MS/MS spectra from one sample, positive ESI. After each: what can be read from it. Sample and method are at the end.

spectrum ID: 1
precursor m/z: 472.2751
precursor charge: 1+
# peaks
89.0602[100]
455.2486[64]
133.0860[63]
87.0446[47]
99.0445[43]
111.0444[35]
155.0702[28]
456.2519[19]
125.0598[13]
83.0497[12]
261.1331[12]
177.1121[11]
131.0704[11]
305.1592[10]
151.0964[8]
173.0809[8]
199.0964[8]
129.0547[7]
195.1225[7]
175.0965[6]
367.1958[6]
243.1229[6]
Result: Ion C20H42NO11+, likely [M+NH4]+ of C20H38O11; structure open. (p = 0.95). Observed at 2.1 min.
Chance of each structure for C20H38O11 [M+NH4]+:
  OCCOCCOCCOCCOC1COC2C(OCCOCCOCCO)COC12 (in silico), p=0.12
  OCCOCCOCCOCCOC=COC=COCCOCCOCCOCCO (in silico), p=0.03
  other, p=0.85

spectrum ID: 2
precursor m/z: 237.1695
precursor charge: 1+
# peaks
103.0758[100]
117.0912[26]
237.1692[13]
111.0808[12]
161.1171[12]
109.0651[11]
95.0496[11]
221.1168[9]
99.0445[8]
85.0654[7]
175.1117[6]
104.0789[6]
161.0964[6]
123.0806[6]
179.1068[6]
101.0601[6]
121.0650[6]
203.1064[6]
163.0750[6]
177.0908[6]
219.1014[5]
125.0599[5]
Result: Ion C11H25O5+, likely [M+H]+ of C11H24O5; structure open. Likely class: Organooxygen compounds. (p = 0.94). Observed at 2.1 min.

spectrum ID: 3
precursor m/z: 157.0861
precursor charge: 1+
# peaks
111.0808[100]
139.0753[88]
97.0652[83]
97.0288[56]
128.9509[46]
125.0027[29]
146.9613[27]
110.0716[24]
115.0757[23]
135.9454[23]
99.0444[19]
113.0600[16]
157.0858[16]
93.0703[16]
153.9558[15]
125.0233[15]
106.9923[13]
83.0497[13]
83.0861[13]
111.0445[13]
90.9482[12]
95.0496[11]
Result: The ion is C8H13O3+. (p = 0.99). Observed at 0.5 min.

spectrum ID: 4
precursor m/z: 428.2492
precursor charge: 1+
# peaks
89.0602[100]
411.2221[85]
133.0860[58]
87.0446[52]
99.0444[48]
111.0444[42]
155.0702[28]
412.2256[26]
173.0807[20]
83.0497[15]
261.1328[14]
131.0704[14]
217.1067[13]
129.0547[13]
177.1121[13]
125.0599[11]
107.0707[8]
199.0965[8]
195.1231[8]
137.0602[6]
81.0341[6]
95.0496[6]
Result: Ion C18H38NO10+, likely [M+NH4]+ of C18H34O10; structure open. (p = 0.98). Observed at 2.0 min.

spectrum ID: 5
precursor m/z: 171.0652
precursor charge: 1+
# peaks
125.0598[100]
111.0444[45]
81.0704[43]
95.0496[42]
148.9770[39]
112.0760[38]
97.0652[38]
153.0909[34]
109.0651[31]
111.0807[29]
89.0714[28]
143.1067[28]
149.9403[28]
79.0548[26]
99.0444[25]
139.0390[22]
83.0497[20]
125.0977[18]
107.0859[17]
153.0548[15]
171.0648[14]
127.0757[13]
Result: The ion is C8H11O4+. Possibly formed in the source. (p = 1.00). Observed at 0.6 min.

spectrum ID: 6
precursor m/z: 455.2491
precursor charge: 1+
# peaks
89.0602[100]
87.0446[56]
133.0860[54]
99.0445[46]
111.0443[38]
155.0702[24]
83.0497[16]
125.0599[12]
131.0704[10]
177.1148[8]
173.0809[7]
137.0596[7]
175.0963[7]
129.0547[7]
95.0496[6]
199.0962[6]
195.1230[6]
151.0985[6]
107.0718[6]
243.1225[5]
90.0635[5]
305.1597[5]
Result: The ion is C20H39O11+. (p = 0.94). Observed at 2.1 min.

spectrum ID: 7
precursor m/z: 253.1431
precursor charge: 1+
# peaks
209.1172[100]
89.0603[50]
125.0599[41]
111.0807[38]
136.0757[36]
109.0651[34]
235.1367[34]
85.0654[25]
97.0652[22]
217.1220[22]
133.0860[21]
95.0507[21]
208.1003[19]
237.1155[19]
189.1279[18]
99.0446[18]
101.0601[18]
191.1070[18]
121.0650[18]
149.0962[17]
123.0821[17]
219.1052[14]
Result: The ion is C14H21O4+. (p = 0.99). Observed at 1.6 min.

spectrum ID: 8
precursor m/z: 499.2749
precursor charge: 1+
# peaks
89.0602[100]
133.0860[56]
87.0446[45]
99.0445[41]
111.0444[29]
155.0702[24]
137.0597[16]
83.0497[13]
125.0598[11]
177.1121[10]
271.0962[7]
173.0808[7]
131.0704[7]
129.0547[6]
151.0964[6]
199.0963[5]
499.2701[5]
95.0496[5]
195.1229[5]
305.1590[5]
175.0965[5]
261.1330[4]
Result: Ion C22H43O12+, likely [M+H]+ of C22H42O12; structure open. (p = 0.91). Observed at 2.2 min.
Chance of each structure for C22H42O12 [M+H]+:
  OCCOCCOCCOCCOC1COC2C(OCCOCCOCCOCCO)COC12, p=0.43
  O=C(CCCCC(=O)OCCOCCOCCOCCO)OCCOCCOCCOCCO, p=0.11
  other, p=0.46

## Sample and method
Listed for the study as a whole: Homo sapiens, environmental samples
MS platform: Orbitrap (Q-Exactive)
Study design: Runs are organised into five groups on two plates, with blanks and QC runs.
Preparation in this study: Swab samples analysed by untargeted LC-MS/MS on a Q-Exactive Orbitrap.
Material: swab
